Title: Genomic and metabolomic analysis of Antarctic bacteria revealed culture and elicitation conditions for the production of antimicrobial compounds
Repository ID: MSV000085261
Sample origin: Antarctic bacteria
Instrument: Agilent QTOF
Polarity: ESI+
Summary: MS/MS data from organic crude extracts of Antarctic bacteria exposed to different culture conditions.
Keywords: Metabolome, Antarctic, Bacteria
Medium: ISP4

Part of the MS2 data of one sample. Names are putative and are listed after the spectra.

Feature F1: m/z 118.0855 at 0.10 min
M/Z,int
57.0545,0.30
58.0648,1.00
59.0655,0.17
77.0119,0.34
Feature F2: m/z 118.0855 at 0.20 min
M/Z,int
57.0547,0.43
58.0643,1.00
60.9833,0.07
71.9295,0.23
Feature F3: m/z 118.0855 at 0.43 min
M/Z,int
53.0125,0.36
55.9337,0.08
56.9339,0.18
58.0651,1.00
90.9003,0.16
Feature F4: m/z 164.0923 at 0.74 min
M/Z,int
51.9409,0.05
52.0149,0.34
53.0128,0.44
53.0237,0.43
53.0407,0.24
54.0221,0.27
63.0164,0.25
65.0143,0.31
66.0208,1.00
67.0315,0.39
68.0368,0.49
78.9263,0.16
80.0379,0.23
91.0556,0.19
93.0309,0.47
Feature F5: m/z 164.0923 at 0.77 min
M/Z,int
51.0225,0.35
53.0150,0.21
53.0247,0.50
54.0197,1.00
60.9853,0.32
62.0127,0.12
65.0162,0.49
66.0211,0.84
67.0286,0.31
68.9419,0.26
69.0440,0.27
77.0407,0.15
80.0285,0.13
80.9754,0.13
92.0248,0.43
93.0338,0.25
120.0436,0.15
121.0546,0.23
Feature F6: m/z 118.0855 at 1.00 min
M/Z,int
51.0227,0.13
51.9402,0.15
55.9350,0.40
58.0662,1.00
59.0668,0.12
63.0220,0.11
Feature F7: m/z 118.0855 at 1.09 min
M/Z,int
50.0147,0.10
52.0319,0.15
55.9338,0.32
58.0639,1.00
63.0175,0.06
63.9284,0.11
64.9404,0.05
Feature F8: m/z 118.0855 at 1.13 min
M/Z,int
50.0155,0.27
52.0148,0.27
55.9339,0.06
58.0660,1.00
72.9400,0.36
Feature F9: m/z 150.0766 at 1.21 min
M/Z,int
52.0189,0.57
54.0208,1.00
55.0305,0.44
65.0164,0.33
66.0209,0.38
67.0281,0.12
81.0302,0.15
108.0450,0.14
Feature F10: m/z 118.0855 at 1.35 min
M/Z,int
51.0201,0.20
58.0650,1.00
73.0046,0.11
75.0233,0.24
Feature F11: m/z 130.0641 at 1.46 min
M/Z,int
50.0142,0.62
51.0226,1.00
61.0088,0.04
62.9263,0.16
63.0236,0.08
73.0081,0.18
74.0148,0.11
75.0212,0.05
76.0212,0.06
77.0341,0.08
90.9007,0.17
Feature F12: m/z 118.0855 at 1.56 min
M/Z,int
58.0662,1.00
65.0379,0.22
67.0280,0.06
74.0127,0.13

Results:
F1 (118.0855): The ion is C5H12NO2+.
Assigned peaks: m/z 58.0648 C3H8N+ (C2H4O2 lost)
F2 (118.0855): The ion is C5H12NO2+.
Assigned peaks: m/z 58.0643 C3H8N+ (C2H4O2 lost)
F3 (118.0855): The ion is C5H12NO2+.
Assigned peaks: m/z 58.0651 C3H8N+ (C2H4O2 lost)
F4 (164.0923): Likely formula C7H9N5 ([M+H]+, ion C7H10N5+).
Possible structures for C7H9N5 [M+H]+ (probability): 6-dimethylaminopurine, CN(C)c1ncnc2nc[nH]c12, p=16% | not listed, p=84%
Assigned peaks: m/z 53.0128 C2HN2+ | m/z 65.0143 C3HN2+ (C4H9N3 lost)
F5 (164.0923): Likely formula C7H9N5 ([M+H]+, ion C7H10N5+).
Possible structures for C7H9N5 [M+H]+ (probability): 6-dimethylaminopurine, CN(C)c1ncnc2nc[nH]c12, p=17% | not listed, p=83%
Assigned peaks: m/z 51.0225 C4H3+ | m/z 67.0286 C3H3N2+ (C4H7N3 lost) | m/z 69.0440 C3H5N2+ (C4H5N3 lost) | m/z 92.0248 C4H2N3+ (C3H8N2 lost)
F6 (118.0855): The ion is C5H12NO2+. Class: Carboxylic acids and derivatives.
Assigned peaks: m/z 51.0227 C4H3+ (CH9NO2 lost) | m/z 58.0662 C3H8N+ (C2H4O2 lost)
F7 (118.0855): The ion is C5H12NO2+.
Assigned peaks: m/z 58.0639 C3H8N+ (C2H4O2 lost)
F8 (118.0855): The ion is C5H12NO2+.
Assigned peaks: m/z 58.0660 C3H8N+ (C2H4O2 lost)
F9 (150.0766): The ion is C6H8N5+.
Assigned peaks: m/z 52.0189 C3H2N+ (C3H6N4 lost) | m/z 55.0305 C2H3N2+ (C4H5N3 lost) | m/z 67.0281 C3H3N2+ (C3H5N3 lost)
F10 (118.0855): The ion is C5H12NO2+.
Assigned peaks: m/z 58.0650 C3H8N+ (C2H4O2 lost)
F11 (130.0641): Level 3: C9H7N | [M+H]+ | Quinoline or isomer | c1cccc2ncccc12.
Assigned peaks: m/z 51.0226 C4H3+ (C5H5N lost) | m/z 63.0236 C5H3+ (C4H5N lost)
F12 (118.0855): The ion is C5H12NO2+.
Assigned peaks: m/z 58.0662 C3H8N+ (C2H4O2 lost) | m/z 65.0379 C5H5+ (2 H2O + NH3 lost)
